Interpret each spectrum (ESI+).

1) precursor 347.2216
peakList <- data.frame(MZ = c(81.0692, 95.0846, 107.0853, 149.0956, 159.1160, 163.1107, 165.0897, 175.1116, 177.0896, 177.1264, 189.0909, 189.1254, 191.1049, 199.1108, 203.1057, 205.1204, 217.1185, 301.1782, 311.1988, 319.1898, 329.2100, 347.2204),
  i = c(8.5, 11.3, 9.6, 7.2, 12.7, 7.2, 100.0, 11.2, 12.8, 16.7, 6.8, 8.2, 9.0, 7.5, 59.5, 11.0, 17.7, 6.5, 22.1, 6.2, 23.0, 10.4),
  label = c("C6H9+", "C7H11+", "C8H11+", "C10H13O+", "C12H15+", "C11H15O+", "C10H13O2+", "C12H15O+", NA, "C12H17O+", "C12H13O2+", NA, NA, "C14H15O+", "C13H15O2+", NA, NA, "C19H25O3+", "C21H27O2+", "C19H27O4+", "C21H29O3+", "C21H31O4+ precursor"))
Result: C21H31O4+; most likely C21H30O4 as [M+H]+. No structure assigned. RT 30.8 min.
Chance of each structure for C21H30O4 [M+H]+: Cc1c(C)c2c(c(C)c1O)C=CC(C)(CCCC(C)CCC(=O)O)O2 (in silico) (0.13); none of these (0.87)

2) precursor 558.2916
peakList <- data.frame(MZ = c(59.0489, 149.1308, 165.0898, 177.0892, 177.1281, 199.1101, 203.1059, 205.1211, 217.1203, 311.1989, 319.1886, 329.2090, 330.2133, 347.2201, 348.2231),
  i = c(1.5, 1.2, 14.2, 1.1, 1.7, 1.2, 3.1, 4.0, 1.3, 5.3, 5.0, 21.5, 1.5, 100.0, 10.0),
  label = c(NA, NA, "C10H13O2+", NA, NA, NA, NA, NA, NA, NA, "C19H27O4+", "C21H29O3+", NA, "C21H31O4+", NA))
Result: C27H44NO11+; most likely C27H40O11 as [M+NH4]+. No structure assigned. RT 30.9 min.

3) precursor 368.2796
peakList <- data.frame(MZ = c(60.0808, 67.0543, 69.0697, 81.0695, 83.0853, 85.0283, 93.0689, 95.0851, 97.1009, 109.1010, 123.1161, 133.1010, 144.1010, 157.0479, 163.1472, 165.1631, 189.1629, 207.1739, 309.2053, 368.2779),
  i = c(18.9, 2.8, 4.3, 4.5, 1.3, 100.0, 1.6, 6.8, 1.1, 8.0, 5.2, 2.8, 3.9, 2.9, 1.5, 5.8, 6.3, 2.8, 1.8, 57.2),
  label = c("C3H10N+", NA, "C5H9+", "C6H9+", NA, "C4H5O2+", NA, "C7H11+", NA, "C8H13+", "C9H15+", NA, NA, NA, NA, "C12H21+", "C14H21+", NA, NA, "C21H38NO4+ precursor"))
Result: Level 3: CAR 14:2 | C21H37NO4 | [M+H]+. RT 30.9 min.

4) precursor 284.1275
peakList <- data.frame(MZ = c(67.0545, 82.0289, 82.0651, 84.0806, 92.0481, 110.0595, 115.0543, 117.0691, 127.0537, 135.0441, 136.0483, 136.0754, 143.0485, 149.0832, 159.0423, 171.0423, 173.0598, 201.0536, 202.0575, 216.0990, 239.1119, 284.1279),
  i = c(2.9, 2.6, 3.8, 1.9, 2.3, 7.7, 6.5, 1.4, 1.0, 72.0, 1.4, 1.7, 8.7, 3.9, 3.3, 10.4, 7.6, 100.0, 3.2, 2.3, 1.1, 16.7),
  label = c("C5H7+", NA, "C5H8N+", "C5H10N+", NA, "C6H8NO+", "C9H7+", "C9H9+", "C10H7+", "C8H7O2+", NA, NA, "C10H7O+", NA, NA, NA, "C11H9O2+", "C12H9O3+", NA, NA, NA, "C17H18NO3+ precursor"))
Result: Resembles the [M+H]+ spectrum of Piperine (O=C(C=CC=Cc1ccc2c(c1)OCO2)N1CCCCC1, m/z 286.1438); the precursor differs by -H2. Formula C17H17NO3, [M+H]+. Likely change: two fewer hydrogens (one more ring or double bond). RT 31.0 min.

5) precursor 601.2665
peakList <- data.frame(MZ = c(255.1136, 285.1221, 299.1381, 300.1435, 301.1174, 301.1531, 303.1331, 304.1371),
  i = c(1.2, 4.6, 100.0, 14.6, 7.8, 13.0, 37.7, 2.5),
  label = c(NA, "C16H17N2O3+", "C17H19N2O3+", NA, "C16H17N2O4+", "C17H21N2O3+", "C16H19N2O4+", NA))
Result: Ion formula C33H37N4O7+; adduct and structure open. RT 31.0 min.

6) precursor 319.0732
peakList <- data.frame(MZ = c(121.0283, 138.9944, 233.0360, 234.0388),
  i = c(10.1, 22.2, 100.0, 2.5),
  label = c("C7H5O2+", "C7H4ClO+", "C13H10ClO2+", NA))
Result: Fenofibric acid, CC(C)(Oc1ccc(C(=O)c2ccc(Cl)cc2)cc1)C(=O)O; C17H15ClO4, [M+H]+. No standard was run. RT 31.0 min.
Chance of each structure for C17H15ClO4 [M+H]+: Fenofibric acid, CC(C)(Oc1ccc(C(=O)c2ccc(Cl)cc2)cc1)C(=O)O (0.97); none of these (0.03)

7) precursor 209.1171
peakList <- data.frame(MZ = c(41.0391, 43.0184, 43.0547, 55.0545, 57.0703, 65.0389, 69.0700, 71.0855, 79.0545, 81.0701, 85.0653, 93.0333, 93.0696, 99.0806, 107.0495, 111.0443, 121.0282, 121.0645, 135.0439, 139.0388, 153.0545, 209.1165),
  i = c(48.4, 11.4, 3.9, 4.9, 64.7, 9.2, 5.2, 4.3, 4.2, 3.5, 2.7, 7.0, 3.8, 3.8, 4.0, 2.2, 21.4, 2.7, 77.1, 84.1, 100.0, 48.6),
  label = c("C3H5+", "C2H3O+", NA, "C4H7+", "C4H9+", "C5H5+", "C5H9+", "C5H11+", "C6H7+", NA, NA, "C6H5O+", NA, NA, NA, NA, "C7H5O2+", NA, "C8H7O2+", "C7H7O3+", "C8H9O3+", "C12H17O3+ precursor"))
Result: Ion formula C12H17O3+; adduct and structure open. RT 31.3 min.

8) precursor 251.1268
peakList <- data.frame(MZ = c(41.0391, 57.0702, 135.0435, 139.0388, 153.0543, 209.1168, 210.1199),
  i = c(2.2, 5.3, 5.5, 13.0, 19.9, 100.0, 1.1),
  label = c(NA, "C4H9+", "C8H7O2+", "C7H7O3+", "C8H9O3+", "C12H17O3+", NA))
Result: Ion formula C14H19O4+; adduct and structure open. RT 31.4 min.
Chance of each structure: CCCCCc1oc(CCC(=O)O)c(C(=O)O)c1C as [M+H-H2O]+ (0.12); (7-methoxy-2,2-dimethyl-3,4-dihydrochromen-6-yl) acetate, COc1cc2c(cc1OC(C)=O)CCC(C)(C)O2 as [M+H]+ (0.10); none of these (0.78)

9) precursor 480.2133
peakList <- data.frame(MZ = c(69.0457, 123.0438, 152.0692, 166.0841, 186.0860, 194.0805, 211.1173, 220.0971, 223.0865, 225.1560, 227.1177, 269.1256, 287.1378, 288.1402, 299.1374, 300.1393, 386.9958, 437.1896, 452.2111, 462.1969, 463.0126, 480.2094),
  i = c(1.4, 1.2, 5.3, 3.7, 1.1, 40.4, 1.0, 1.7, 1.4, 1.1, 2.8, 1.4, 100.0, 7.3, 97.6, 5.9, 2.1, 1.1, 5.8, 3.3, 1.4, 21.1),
  label = c(NA, NA, NA, NA, NA, "C10H12NO3+", NA, NA, NA, NA, NA, NA, "C16H19N2O3+", NA, "C17H19N2O3+", NA, NA, NA, NA, NA, NA, "C26H30N3O6+ precursor"))
Result: C26H30N3O6+; most likely C26H29N3O6 as [M+H]+. No structure assigned. RT 31.4 min.
Chance of each structure for C26H29N3O6 [M+H]+: C=CC1=C(C)C(=Cc2[nH]c(Cc3[nH]c(C=O)c(C)c3CCC(=O)O)c(CCC(=O)O)c2C)NC1=O (0.12); C=CC1=C(C)C(=O)NC1=Cc1[nH]c(Cc2[nH]c(C=O)c(C)c2CCC(=O)O)c(CCC(=O)O)c1C (0.12); none of these (0.76)

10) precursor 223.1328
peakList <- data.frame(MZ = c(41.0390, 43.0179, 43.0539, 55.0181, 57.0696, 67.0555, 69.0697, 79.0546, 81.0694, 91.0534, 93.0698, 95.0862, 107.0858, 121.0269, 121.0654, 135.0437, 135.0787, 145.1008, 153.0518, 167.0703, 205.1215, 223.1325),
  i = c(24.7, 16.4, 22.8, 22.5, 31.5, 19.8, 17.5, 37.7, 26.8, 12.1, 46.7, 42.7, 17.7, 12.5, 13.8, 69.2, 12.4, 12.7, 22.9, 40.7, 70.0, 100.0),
  label = c("C3H5+", "C2H3O+", "C3H7+", "C3H3O+", "C4H9+", NA, "C5H9+", "C6H7+", "C6H9+", "C7H7+", "C7H9+", "C7H11+", "C8H11+", NA, "C8H9O+", "C8H7O2+", NA, "C11H13+", NA, "C9H11O3+", "C13H17O2+", "C13H19O3+ precursor"))
Result: Ion formula C13H19O3+; adduct and structure open. RT 31.5 min.

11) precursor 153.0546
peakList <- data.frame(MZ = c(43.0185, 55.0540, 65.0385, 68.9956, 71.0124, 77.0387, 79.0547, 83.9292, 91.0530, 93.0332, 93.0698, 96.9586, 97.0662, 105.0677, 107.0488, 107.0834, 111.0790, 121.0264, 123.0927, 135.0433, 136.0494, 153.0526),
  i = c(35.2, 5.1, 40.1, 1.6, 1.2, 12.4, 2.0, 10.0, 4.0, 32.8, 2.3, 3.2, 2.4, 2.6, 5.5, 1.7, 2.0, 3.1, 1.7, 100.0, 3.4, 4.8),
  label = c("C2H3O+", "C4H7+", "C5H5+", NA, NA, "C6H5+", NA, NA, NA, "C6H5O+", NA, NA, NA, NA, "C7H7O+", NA, NA, NA, NA, "C8H7O2+", NA, "C8H9O3+ precursor"))
Result: Ion formula C8H9O3+; adduct and structure open. RT 31.5 min.

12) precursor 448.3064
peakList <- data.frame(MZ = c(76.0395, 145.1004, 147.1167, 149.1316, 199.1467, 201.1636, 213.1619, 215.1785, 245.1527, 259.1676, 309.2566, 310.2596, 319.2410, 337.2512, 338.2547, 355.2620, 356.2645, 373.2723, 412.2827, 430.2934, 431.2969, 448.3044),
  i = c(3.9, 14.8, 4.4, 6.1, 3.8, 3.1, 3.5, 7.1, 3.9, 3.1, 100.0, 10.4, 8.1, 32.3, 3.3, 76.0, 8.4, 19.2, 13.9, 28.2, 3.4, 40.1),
  label = c(NA, "C11H13+", "C11H15+", "C11H17+", NA, NA, NA, "C16H23+", NA, NA, "C23H33+", NA, "C24H31+", "C24H33O+", NA, "C24H35O2+", NA, "C24H37O3+", "C26H38NO3+", "C26H40NO4+", NA, "C26H42NO5+ precursor"))
Result: Ion formula C26H42NO5+; adduct and structure open. Likely class: Steroids and steroid derivatives. RT 31.5 min.

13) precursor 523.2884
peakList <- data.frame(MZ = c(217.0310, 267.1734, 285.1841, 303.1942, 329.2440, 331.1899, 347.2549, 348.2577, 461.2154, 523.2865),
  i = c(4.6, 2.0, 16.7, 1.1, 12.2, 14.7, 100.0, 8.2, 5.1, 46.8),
  label = c("C6H10NaO7+", NA, "C19H25O2+", NA, "C20H34NaO2+", NA, "C20H36NaO3+", NA, NA, "C26H44NaO9+ precursor"))
Result: C26H44NaO9+; most likely C26H44O9 as [M+Na]+. No structure assigned. RT 31.6 min.

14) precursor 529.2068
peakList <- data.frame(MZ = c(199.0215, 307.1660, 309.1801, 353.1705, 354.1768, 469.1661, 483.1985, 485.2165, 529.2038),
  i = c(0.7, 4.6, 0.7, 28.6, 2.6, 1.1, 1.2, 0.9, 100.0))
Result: No confident match or formula. RT 31.6 min.

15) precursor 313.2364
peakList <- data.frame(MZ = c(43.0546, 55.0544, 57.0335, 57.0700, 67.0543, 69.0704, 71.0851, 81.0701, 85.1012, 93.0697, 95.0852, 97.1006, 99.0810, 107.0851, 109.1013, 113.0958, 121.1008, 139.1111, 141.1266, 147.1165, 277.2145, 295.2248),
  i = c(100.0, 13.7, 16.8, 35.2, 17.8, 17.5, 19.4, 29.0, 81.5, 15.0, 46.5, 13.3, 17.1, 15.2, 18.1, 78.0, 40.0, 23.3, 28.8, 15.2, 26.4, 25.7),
  label = c(NA, "C4H7+", NA, "C4H9+", "C5H7+", "C5H9+", "C5H11+", "C6H9+", "C6H13+", "C7H9+", "C7H11+", "C7H13+", "C6H11O+", "C8H11+", "C8H13+", "C7H13O+", "C9H13+", "C9H15O+", NA, "C11H15+", "C18H29O2+", "C18H31O3+"))
Result: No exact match. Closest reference: FA 18:1;O2 ([M+H-H2O]+ 297.2424), shifted by +15.9949 (+O). Ion formula C18H33O4+. The link is tentative. RT 31.7 min.

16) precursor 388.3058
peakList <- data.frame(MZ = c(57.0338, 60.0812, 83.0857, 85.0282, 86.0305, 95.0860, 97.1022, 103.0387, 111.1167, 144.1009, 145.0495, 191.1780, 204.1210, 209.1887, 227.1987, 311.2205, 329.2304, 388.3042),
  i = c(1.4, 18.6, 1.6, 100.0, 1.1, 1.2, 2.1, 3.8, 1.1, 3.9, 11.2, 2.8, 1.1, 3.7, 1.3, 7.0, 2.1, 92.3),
  label = c(NA, "C3H10N+", NA, "C4H5O2+", NA, NA, NA, NA, NA, NA, "C6H9O4+", NA, NA, NA, NA, "C18H31O4+", NA, "C21H42NO5+ precursor"))
Result: Level 3: CAR 14:0;O | C21H41NO5 | [M+H]+. The places of the oxygens and of any double bond are not determined. RT 31.8 min.

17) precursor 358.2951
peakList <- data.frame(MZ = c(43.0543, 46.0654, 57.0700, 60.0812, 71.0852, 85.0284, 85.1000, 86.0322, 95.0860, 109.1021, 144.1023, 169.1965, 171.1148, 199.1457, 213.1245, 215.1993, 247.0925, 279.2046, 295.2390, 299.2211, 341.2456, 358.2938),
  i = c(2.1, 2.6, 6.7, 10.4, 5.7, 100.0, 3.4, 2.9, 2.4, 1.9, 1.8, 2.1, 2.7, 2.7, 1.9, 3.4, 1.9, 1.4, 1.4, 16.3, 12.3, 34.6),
  label = c(NA, NA, "C4H9+", "C3H10N+", "C5H11+", "C4H5O2+", NA, NA, NA, NA, NA, NA, NA, NA, NA, NA, NA, NA, NA, "C17H31O4+", NA, "C20H40NO4+ precursor"))
Result: CAR 13:0, C20H39NO4, [M+H]+; acylcarnitine by its class-specific fragments. The spectrum gives chain length, not branching or attachment site. RT 31.8 min.

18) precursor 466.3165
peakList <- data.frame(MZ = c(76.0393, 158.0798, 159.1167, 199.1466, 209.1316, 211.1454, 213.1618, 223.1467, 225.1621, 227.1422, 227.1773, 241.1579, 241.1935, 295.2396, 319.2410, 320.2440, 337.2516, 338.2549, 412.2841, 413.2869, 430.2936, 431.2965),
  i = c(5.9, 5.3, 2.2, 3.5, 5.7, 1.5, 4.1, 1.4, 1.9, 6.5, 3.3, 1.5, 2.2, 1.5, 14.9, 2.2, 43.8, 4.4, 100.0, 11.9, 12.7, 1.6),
  label = c("C2H6NO2+", "C7H12NO3+", "C12H15+", NA, "C16H17+", NA, NA, NA, NA, "C16H19O+", NA, NA, "C18H25+", NA, "C24H31+", NA, "C24H33O+", NA, "C26H38NO3+", NA, "C26H40NO4+", NA))
Result: glycocholic acid, C26H43NO6, [M+H]+, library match (level 2). SMILES CC(CCC(=O)NCC(=O)O)C1CCC2C3C(O)CC4CC(O)CCC4(C)C3CC(O)C12C. RT 31.8 min.

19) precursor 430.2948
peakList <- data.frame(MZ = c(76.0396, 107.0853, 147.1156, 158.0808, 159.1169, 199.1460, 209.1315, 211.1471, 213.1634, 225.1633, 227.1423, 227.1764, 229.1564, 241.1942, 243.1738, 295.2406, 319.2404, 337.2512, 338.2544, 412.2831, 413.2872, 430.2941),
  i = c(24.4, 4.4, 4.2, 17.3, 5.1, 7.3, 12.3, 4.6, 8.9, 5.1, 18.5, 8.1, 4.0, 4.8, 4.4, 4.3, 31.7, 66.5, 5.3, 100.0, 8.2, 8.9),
  label = c("C2H6NO2+", "C8H11+", "C11H15+", "C7H12NO3+", "C12H15+", NA, "C16H17+", "C16H19+", "C16H21+", "C17H21+", "C16H19O+", NA, NA, "C18H25+", "C17H23O+", "C22H31+", "C24H31+", "C24H33O+", NA, "C26H38NO3+", NA, "C26H40NO4+ precursor"))
Result: Neutral formula C26H43NO6 ([M+H-2H2O]+); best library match glycocholic acid, SMILES CC(CCC(=O)NCC(=O)O)C1CCC2C3C(O)CC4CC(O)CCC4(C)C3CC(O)C12C. A positional isomer or stereoisomer could give the same spectrum. RT 31.9 min.

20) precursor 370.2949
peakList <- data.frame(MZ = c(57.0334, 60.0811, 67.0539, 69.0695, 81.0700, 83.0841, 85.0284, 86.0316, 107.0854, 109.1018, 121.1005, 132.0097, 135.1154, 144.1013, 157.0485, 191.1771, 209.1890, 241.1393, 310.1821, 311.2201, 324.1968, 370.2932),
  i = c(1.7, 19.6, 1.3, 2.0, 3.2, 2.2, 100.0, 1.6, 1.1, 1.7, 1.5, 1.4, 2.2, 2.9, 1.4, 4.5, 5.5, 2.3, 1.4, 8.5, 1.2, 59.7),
  label = c(NA, "C3H10N+", NA, NA, NA, NA, "C4H5O2+", NA, NA, NA, NA, NA, NA, NA, NA, NA, "C14H25O+", NA, NA, "C18H31O4+", NA, "C21H40NO4+ precursor"))
Result: CAR 14:1, C21H39NO4, [M+H]+; acylcarnitine by its class-specific fragments. RT 32.0 min.

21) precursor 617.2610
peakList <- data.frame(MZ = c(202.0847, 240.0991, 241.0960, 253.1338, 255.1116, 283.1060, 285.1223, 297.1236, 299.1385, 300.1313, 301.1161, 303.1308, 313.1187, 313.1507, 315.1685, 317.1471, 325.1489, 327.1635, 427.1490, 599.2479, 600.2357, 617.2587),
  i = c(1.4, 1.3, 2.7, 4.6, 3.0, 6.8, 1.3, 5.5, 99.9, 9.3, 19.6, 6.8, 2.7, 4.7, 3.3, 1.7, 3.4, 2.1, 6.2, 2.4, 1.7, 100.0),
  label = c(NA, NA, NA, "C16H17N2O+", NA, "C16H15N2O3+", NA, "C17H17N2O3+", "C17H19N2O3+", NA, "C16H17N2O4+", NA, NA, "C13H21N4O5+", NA, NA, NA, NA, "C22H23N2O7+", NA, NA, "C33H37N4O8+ precursor"))
Result: C33H37N4O8+; most likely C33H36N4O8 as [M+H]+. No structure assigned. RT 32.0 min.
Chance of each structure for C33H36N4O8 [M+H]+: C=CC1=C(C)C(=Cc2[nH]c(Cc3[nH]c(C=C4NC(=O)C(C)C4=CC(=O)O)c(C)c3CCC(=O)O)c(CCC(=O)O)c2C)NC1=O (in silico) (0.06); CC(=O)c1c(O)[nH]c(C=C2N=C(CC3=NC(=Cc4[nH]c(O)c(C(C)=O)c4C)C(C)=C3CCC(=O)O)C(CCC(=O)O)=C2C)c1C (0.05); C=CC1=C(C)C(=O)NC1=Cc1[nH]c(Cc2[nH]c(C=C3NC(=O)C(CC(=O)O)=C3C)c(C)c2CCC(=O)O)c(CCC(=O)O)c1C (in silico) (0.03); none of these (0.86)

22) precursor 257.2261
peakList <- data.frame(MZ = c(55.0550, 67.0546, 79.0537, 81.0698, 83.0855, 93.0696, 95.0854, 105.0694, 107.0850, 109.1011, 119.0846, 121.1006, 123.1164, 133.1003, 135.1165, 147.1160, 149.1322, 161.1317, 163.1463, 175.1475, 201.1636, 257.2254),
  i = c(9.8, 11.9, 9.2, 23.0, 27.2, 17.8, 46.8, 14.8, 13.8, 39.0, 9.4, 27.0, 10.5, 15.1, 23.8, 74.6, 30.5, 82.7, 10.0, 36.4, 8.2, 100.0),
  label = c("C4H7+", "C5H7+", "C6H7+", "C6H9+", "C6H11+", "C7H9+", "C7H11+", "C8H9+", "C8H11+", "C8H13+", "C9H11+", "C9H13+", "C9H15+", "C10H13+", "C10H15+", "C11H15+", "C11H17+", "C12H17+", NA, "C13H19+", "C15H21+", "C19H29+ precursor"))
Result: Ion formula C19H29+; adduct and structure open. RT 32.1 min.
Chance of each structure: Androstane-3,17-diol, CC12CCC3C(CCC4CC(O)CCC43C)C1CCC2O as [M+H-2H2O]+ (0.17); CC12CCCC1C1CC=C3CC(O)CCC3(C)C1CC2 as [M+H-H2O]+ (0.09); CC12CCCC=C1CCC1C2CCC2(C)C(O)CCC12 as [M+H-H2O]+ (0.09); none of these (0.65)

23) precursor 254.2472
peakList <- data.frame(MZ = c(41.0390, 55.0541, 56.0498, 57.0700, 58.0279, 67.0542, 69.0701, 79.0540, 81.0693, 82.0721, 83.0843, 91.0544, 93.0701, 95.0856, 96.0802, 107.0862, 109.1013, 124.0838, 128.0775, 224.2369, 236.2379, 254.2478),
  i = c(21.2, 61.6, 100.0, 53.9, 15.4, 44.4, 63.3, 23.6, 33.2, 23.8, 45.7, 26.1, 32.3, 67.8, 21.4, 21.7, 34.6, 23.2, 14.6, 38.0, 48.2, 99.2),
  label = c("C3H5+", "C4H7+", "C3H6N+", "C4H9+", "C2H4NO+", "C5H7+", "C5H9+", "C6H7+", "C6H9+", NA, NA, "C7H7+", "C7H9+", "C7H11+", "C6H10N+", "C8H11+", "C8H13+", NA, NA, "C15H30N+", "C16H30N+", "C16H32NO+ precursor"))
Result: Ion formula C16H32NO+; adduct and structure open. RT 32.2 min.

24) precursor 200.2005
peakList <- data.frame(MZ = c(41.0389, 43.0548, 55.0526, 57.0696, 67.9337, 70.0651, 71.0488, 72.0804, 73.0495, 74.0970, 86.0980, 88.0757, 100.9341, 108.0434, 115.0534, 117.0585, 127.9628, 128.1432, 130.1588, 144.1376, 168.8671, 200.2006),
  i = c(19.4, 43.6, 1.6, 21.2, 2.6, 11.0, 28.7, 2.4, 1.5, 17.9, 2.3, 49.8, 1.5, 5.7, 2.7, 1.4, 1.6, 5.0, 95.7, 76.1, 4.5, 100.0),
  label = c("C3H5+", "C3H7+", NA, "C4H9+", NA, "C4H8N+", "C4H7O+", NA, NA, "C4H12N+", NA, "C4H10NO+", NA, NA, NA, NA, NA, "C8H18N+", "C8H20N+", "C8H18NO+", NA, "C12H26NO+ precursor"))
Result: C12H26NO+; most likely C12H25NO as [M+H]+. No structure assigned. RT 32.3 min.
Chance of each structure for C12H25NO [M+H]+: N,N-dibutylbutanamide, CCCCN(CCCC)C(=O)CCC (0.47); none of these (0.53)

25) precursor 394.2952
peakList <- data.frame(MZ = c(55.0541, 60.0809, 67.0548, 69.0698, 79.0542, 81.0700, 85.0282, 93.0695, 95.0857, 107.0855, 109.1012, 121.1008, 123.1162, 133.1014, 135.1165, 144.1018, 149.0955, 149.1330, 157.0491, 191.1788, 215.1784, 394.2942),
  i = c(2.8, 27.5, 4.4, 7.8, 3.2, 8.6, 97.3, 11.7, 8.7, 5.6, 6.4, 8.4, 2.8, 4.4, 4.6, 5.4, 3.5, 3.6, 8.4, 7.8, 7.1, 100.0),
  label = c(NA, "C3H10N+", "C5H7+", "C5H9+", NA, "C6H9+", "C4H5O2+", "C7H9+", "C7H11+", "C8H11+", "C8H13+", "C9H13+", NA, "C10H13+", "C10H15+", "C7H14NO2+", NA, NA, "C7H9O4+", "C14H23+", "C16H23+", "C23H40NO4+ precursor"))
Result: acylcarnitine; CAR 16:3; C23H39NO4; [M+H]+. RT 32.4 min.

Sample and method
Source: Homo sapiens
Acquired on: 6545 Q-TOF LC/MS
Data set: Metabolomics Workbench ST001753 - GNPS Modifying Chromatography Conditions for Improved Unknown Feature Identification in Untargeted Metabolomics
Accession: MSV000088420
